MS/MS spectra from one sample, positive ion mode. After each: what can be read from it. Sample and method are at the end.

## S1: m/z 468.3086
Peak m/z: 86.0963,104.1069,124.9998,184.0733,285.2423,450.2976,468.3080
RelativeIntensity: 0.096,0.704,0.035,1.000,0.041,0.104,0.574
ion: C5H12N+,C5H14NO+,-,C5H15NO4P+,C17H33O3+,C22H45NO6P+,C22H47NO7P+ (precursor)
Lipid: LPC 14:0 (C22H46NO7P, [M+H]+). Elutes at 542 s.

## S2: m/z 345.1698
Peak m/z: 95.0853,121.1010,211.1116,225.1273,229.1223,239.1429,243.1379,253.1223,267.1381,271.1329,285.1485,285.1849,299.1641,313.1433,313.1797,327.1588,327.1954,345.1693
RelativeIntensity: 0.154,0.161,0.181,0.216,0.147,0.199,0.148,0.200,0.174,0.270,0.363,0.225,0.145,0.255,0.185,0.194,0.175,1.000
ion: C7H11+,C9H13+,C15H15O+,C16H17O+,C15H17O2+,C17H19O+,C16H19O2+,C17H17O2+,C18H19O2+,C17H19O3+,C18H21O3+,-,C19H23O3+,C19H21O4+,-,C20H23O4+,-,C20H25O5+ (precursor)
Ion formula C20H25O5+; adduct and structure open. (p = 1.00). Elutes at 544 s.

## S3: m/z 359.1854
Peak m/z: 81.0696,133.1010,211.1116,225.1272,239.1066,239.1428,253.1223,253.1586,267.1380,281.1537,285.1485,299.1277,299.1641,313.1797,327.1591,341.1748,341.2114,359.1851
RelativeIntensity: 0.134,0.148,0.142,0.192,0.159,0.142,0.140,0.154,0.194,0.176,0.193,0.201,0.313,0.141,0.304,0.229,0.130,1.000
ion: C6H9+,C10H13+,C15H15O+,C16H17O+,C16H15O2+,C17H19O+,C17H17O2+,C18H21O+,C18H19O2+,C19H21O2+,C18H21O3+,C18H19O4+,C19H23O3+,C20H25O3+,C20H23O4+,C21H25O4+,-,C21H27O5+ (precursor)
Ion formula C21H27O5+; adduct and structure open. (p = 1.00). Elutes at 545 s.

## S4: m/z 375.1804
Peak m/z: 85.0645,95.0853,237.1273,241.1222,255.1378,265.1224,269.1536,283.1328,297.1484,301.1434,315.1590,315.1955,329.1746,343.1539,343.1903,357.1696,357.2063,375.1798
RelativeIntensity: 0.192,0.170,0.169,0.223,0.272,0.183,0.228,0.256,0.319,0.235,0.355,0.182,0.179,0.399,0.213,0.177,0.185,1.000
ion: C5H9O+,C7H11+,C17H17O+,C16H17O2+,C17H19O2+,C18H17O2+,C18H21O2+,C18H19O3+,C19H21O3+,C18H21O4+,C19H23O4+,-,C20H25O4+,C20H23O5+,-,C21H25O5+,-,C21H27O6+ (precursor)
Ion formula C21H27O6+; adduct and structure open. (p = 1.00). Elutes at 546 s.

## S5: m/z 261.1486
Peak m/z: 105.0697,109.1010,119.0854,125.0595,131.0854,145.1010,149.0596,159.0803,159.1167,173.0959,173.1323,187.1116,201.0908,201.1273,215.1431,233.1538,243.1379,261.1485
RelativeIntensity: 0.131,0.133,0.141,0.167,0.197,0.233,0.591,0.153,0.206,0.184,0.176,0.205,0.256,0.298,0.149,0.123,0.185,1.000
ion: C8H9+,C8H13+,C9H11+,C7H9O2+,C10H11+,C11H13+,C9H9O2+,C11H11O+,C12H15+,C12H13O+,C13H17+,C13H15O+,C13H13O2+,C14H17O+,C15H19O+,C15H21O2+,C16H19O2+,C16H21O3+ (precursor)
Ion formula C16H21O3+; adduct and structure open. (p = 1.00). Elutes at 542 s.

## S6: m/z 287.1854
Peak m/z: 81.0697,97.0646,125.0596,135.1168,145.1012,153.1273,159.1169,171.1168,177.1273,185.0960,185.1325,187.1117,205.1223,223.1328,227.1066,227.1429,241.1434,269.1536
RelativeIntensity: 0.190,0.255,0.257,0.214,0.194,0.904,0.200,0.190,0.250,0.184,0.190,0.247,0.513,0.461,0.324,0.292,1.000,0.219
ion: C6H9+,C6H9O+,C7H9O2+,C10H15+,C11H13+,C10H17O+,C12H15+,C13H15+,C12H17O+,C13H13O+,C14H17+,C13H15O+,C13H17O2+,C13H19O3+,-,-,C13H21O4+,-
Likely formula C15H26O5 ([M+H]+, ion C15H27O5+). (p = 0.95). Elutes at 542 s.

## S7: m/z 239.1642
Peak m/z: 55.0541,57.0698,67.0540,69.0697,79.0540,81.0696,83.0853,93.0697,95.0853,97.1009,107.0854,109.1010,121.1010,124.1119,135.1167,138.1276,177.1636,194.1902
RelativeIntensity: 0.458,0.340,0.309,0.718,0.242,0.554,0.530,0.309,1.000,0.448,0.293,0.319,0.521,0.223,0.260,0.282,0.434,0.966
ion: C4H7+,C4H9+,C5H7+,C5H9+,C6H7+,C6H9+,C6H11+,C7H9+,C7H11+,C7H13+,C8H11+,C8H13+,C9H13+,-,C10H15+,-,C13H21+,-
Ion formula C14H23O3+; adduct and structure open. (p = 0.98). Elutes at 543 s.

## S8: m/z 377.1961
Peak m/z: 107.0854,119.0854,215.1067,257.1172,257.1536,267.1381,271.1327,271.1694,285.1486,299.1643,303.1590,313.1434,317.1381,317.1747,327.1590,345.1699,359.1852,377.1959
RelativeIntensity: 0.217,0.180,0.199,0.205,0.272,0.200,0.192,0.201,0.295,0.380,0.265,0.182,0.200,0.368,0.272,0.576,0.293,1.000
ion: C8H11+,C9H11+,C14H15O2+,C16H17O3+,C17H21O2+,C18H19O2+,C17H19O3+,C18H23O2+,C18H21O3+,C19H23O3+,C18H23O4+,C19H21O4+,C18H21O5+,C19H25O4+,C20H23O4+,C20H25O5+,C21H27O5+,C21H29O6+ (precursor)
Likely formula C21H28O6 ([M+H]+, ion C21H29O6+). (p = 0.86). Elutes at 544 s.

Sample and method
MS platform: Orbitrap Fusion Lumos
Study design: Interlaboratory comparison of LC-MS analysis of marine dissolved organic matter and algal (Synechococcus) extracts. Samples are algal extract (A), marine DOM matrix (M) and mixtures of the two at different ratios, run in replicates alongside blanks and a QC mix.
Sample metadata: method: positive mode, MS2, Orbitrap Fusion Lumos; material: marine dissolved organic matter
Data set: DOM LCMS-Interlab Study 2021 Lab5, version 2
